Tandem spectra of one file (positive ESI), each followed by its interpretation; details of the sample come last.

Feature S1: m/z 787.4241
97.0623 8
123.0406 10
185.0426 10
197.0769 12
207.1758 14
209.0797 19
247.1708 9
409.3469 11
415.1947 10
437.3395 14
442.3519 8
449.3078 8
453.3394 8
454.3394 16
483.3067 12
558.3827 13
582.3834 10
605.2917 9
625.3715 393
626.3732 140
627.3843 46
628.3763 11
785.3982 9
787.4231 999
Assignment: C41H64NaO13+; most likely C41H64O13 as [M+Na]+. No structure assigned. Likely class: Prenol lipids. Estimated probability 0.94. Eluted at 5.3 min.
Candidates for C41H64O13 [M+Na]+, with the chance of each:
C=C1C(C)CCC2(C(=O)OC3OC(CO)C(O)C(O)C3O)CCC3(C)C(=CCC4C5(C)CCC(OC6OCC(O)C(O)C6O)C(C)(CO)C5CCC43C)C12 9%
C=C1C(C)CC(C(=O)OC2OC(CO)C(O)C(O)C2O)C2CCC3(C)C(=CCC4C5(C)CCC(OC6OC(CO)C(O)C6O)C(C)(CO)C5CCC43C)C12 3%
something else 88%
Annotated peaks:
209.0797 C11H13O4+
627.3843 C35H56NaO8+
787.4231 C41H64NaO13+ (precursor)

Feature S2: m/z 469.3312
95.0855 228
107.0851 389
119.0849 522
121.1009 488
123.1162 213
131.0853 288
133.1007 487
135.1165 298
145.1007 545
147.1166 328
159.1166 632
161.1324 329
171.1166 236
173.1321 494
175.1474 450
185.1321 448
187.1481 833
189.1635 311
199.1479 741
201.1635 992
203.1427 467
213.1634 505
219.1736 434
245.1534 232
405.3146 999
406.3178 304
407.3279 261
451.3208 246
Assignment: Level 3: related to the [M+H]+ ion of a known compound, C=C(C)C1CCC2(C(=O)O)CCC3(C)C(CCC4C5(C)CCC(=O)C(C)(C)C5C(O)CC43C)C12, with -H2 (-2.0157 Da). So [M+H]+ of C30H44O4. Probably two fewer hydrogens (one more ring or double bond); the site is not known. The scaffold is a hypothesis. Eluted at 5.4 min.
Annotated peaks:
95.0855 C7H11+
107.0851 C8H11+
119.0849 C9H11+
121.1009 C9H13+
123.1162 C9H15+
131.0853 C10H11+
133.1007 C10H13+
135.1165 C10H15+
145.1007 C11H13+
147.1166 C11H15+
159.1166 C12H15+
161.1324 C12H17+
171.1166 C13H15+
173.1321 C13H17+
175.1474 C13H19+
185.1321 C14H17+
187.1481 C14H19+
189.1635 C14H21+
199.1479 C15H19+
201.1635 C15H21+
203.1427 C14H19O+
213.1634 C16H21+
219.1736 C15H23O+
405.3146 C29H41O+ (loss of CH2O2 + H2O)
451.3208 C30H43O3+ (loss of H2O)

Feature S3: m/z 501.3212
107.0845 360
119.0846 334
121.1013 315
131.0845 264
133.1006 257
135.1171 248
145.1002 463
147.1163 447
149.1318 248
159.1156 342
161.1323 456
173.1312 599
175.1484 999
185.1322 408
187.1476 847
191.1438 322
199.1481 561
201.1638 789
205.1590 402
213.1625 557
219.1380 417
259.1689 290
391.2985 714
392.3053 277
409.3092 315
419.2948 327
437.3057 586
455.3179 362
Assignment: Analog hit: ilexgeninA | CC1CCC2(C(=O)O)CCC3(C)C(=CCC4C5(C)CCC(O)C(C)(C(=O)O)C5CCC43C)C2C1(C)O | [M+H]+ | delta -2.0157 | -H2. Formula C30H44O6, [M+H]+. Treat the relationship as a lead only. Eluted at 5.4 min.
Annotated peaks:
107.0845 C8H11+
119.0846 C9H11+
121.1013 C9H13+
131.0845 C10H11+
133.1006 C10H13+
135.1171 C10H15+
145.1002 C11H13+
147.1163 C11H15+
149.1318 C11H17+
159.1156 C12H15+
161.1323 C12H17+
173.1312 C13H17+
175.1484 C13H19+
185.1322 C14H17+
187.1476 C14H19+
199.1481 C15H19+
201.1638 C15H21+
213.1625 C16H21+
219.1380 C14H19O2+
391.2985 C28H39O+
419.2948 C29H39O2+ (loss of CH6O4)
437.3057 C29H41O3+ (loss of CH2O2 + H2O)

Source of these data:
Source given for the study: Homo sapiens
MS platform: maXis
Preparation in this study: Ethanol extraction of food, fecal and plasma samples; C18 reversed-phase UHPLC, positive polarity, Bruker maXis Impact qTOF LC-MS/MS.
Sample: material: blackberries; extract: ethanol; method: C18 RP-UHPLC, positive polarity, Bruker maXis Impact
Project: CIAO C18-LC-MS/MS Positive Polarity
